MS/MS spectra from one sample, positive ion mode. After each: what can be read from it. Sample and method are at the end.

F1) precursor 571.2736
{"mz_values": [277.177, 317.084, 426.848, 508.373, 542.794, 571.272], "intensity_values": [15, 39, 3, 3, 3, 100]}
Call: The ion is C26H44NaO12+. Class: Prenol lipids. Estimated probability 0.90. Retention 335 s.
Fragment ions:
- m/z 571.272 C26H44NaO12+ precursor
- m/z 317.084 C11H18NaO9+
- m/z 277.177 C15H26NaO3+

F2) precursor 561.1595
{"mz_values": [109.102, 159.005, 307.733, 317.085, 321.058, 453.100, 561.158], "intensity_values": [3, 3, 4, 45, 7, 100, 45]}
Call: Ion C25H30NaO13+, likely [M+Na]+ of C25H30O13; structure open. Estimated probability 1.00. Retention 337 s.
Fragment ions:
- m/z 561.158 C25H30NaO13+ precursor
- m/z 453.100 C18H22NaO12+
- m/z 321.058 C13H14NaO8+
- m/z 317.085 C11H18NaO9+

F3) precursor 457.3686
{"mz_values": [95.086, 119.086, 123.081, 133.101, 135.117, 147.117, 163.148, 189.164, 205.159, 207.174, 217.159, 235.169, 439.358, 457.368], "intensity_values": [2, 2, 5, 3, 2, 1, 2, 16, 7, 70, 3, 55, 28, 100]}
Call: The ion is C30H49O3+. Class: Prenol lipids. Estimated probability 1.00. Retention 340 s.
Fragment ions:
- m/z 457.368 C30H49O3+ precursor
- m/z 439.358 C30H47O2+ loss of H2O
- m/z 235.169 C15H23O2+
- m/z 217.159 C15H21O+
- m/z 207.174 C14H23O+
- m/z 205.159 C14H21O+
- m/z 189.164 C14H21+
- m/z 123.081 C8H11O+

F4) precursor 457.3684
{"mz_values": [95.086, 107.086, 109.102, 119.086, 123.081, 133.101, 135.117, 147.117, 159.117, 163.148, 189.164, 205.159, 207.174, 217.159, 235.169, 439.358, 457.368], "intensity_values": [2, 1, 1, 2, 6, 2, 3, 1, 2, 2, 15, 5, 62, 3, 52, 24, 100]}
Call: The ion is C30H49O3+. Class: Prenol lipids. Estimated probability 1.00. Retention 341 s.
Fragment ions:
- m/z 457.368 C30H49O3+ precursor
- m/z 439.358 C30H47O2+ loss of H2O
- m/z 235.169 C15H23O2+
- m/z 217.159 C15H21O+
- m/z 207.174 C14H23O+
- m/z 205.159 C14H21O+
- m/z 189.164 C14H21+
- m/z 135.117 C10H15+
- m/z 123.081 C8H11O+

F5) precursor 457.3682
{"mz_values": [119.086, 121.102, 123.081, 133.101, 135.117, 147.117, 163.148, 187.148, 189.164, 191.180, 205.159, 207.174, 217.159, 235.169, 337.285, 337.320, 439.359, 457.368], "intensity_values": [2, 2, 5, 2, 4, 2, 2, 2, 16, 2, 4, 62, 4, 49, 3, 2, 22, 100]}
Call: The ion is C30H49O3+. Class: Prenol lipids. Estimated probability 1.00. Retention 348 s.
Fragment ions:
- m/z 457.368 C30H49O3+ precursor
- m/z 439.359 C30H47O2+ loss of H2O
- m/z 235.169 C15H23O2+
- m/z 217.159 C15H21O+
- m/z 207.174 C14H23O+
- m/z 205.159 C14H21O+
- m/z 189.164 C14H21+
- m/z 135.117 C10H15+
- m/z 133.101 C10H13+
- m/z 123.081 C8H11O+
- m/z 119.086 C9H11+

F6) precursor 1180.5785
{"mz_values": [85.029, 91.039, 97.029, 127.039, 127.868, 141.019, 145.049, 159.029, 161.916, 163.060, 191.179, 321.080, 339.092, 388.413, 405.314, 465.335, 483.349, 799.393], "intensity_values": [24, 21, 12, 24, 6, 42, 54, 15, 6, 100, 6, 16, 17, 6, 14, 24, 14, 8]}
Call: Ion C55H90NO26+, likely [M+NH4]+ of C55H86O26; structure open. Estimated probability 0.94. Retention 348 s.
Fragment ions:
- m/z 483.349 C31H47O4+
- m/z 405.314 C29H41O+
- m/z 339.092 C12H19O11+
- m/z 191.179 C14H23+
- m/z 163.060 C6H11O5+
- m/z 159.029 C6H7O5+
- m/z 145.049 C6H9O4+
- m/z 141.019 C6H5O4+
- m/z 127.039 C6H7O3+
- m/z 97.029 C5H5O2+
- m/z 91.039 C3H7O3+
- m/z 85.029 C4H5O2+

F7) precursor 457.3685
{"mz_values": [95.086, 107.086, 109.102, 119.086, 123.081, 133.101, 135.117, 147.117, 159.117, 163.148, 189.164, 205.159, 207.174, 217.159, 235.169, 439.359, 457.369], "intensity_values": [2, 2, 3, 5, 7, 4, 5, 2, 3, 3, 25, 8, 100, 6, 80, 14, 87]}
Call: The ion is C30H49O3+. Class: Prenol lipids. Estimated probability 1.00. Retention 349 s.
Fragment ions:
- m/z 457.369 C30H49O3+ precursor
- m/z 235.169 C15H23O2+
- m/z 217.159 C15H21O+
- m/z 207.174 C14H23O+
- m/z 205.159 C14H21O+
- m/z 189.164 C14H21+
- m/z 135.117 C10H15+
- m/z 123.081 C8H11O+
- m/z 119.086 C9H11+

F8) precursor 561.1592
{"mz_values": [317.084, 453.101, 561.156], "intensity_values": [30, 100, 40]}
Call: Ion C25H30NaO13+, likely [M+Na]+ of C25H30O13; structure open. Estimated probability 1.00. Retention 335 s.
Fragment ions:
- m/z 561.156 C25H30NaO13+ precursor
- m/z 453.101 C18H22NaO12+
- m/z 317.084 C11H18NaO9+

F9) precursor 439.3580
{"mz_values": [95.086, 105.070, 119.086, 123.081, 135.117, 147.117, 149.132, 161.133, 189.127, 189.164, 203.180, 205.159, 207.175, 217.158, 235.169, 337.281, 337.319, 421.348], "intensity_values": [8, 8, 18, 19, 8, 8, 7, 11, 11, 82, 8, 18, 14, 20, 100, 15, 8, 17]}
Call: Not annotated. Retention 349 s.

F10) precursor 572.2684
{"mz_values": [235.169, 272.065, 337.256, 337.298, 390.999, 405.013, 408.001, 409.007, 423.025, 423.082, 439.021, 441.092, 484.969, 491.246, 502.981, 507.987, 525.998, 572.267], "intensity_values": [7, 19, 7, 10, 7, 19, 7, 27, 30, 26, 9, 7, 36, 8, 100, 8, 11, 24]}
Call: Unassigned. Retention 342 s.

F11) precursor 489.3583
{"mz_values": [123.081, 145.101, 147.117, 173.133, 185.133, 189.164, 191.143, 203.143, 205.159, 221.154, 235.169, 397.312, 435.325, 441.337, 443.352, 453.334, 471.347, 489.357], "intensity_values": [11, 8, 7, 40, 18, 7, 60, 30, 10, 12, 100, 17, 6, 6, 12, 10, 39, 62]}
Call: The ion is C30H49O5+. Estimated probability 1.00. Retention 346 s.
Fragment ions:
- m/z 489.357 C30H49O5+ precursor
- m/z 471.347 C30H47O4+ loss of H2O
- m/z 443.352 C29H47O3+ loss of CH2O2
- m/z 441.337 C29H45O3+ loss of CH4O2
- m/z 435.325 C30H43O2+ loss of 3 H2O
- m/z 235.169 C15H23O2+
- m/z 221.154 C14H21O2+
- m/z 205.159 C14H21O+
- m/z 203.143 C14H19O+
- m/z 191.143 C13H19O+
- m/z 189.164 C14H21+
- m/z 185.133 C14H17+
- m/z 173.133 C13H17+
- m/z 147.117 C11H15+
- m/z 145.101 C11H13+
- m/z 123.081 C8H11O+

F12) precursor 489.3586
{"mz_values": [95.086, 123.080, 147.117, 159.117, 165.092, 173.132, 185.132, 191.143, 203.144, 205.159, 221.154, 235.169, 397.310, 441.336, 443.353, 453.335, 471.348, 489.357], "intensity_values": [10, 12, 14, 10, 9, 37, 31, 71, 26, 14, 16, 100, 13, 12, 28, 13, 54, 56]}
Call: The ion is C30H49O5+. Estimated probability 1.00. Retention 345 s.
Fragment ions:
- m/z 489.357 C30H49O5+ precursor
- m/z 471.348 C30H47O4+ loss of H2O
- m/z 443.353 C29H47O3+ loss of CH2O2
- m/z 441.336 C29H45O3+ loss of CH4O2
- m/z 397.310 C27H41O2+ loss of C3H8O3
- m/z 235.169 C15H23O2+
- m/z 221.154 C14H21O2+
- m/z 205.159 C14H21O+
- m/z 203.144 C14H19O+
- m/z 191.143 C13H19O+
- m/z 185.132 C14H17+
- m/z 173.132 C13H17+
- m/z 165.092 C10H13O2+
- m/z 159.117 C12H15+
- m/z 147.117 C11H15+
- m/z 123.080 C8H11O+
- m/z 95.086 C7H11+

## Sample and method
Source: Neolitsea sericea
Acquired on: Orbitrap Fusion
Study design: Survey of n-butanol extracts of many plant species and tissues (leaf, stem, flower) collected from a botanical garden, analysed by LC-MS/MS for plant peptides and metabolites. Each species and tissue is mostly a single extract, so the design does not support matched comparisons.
Material: leaf
Setting: botanical garden, adult live plants
Title: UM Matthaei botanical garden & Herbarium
Tags: Plant peptides
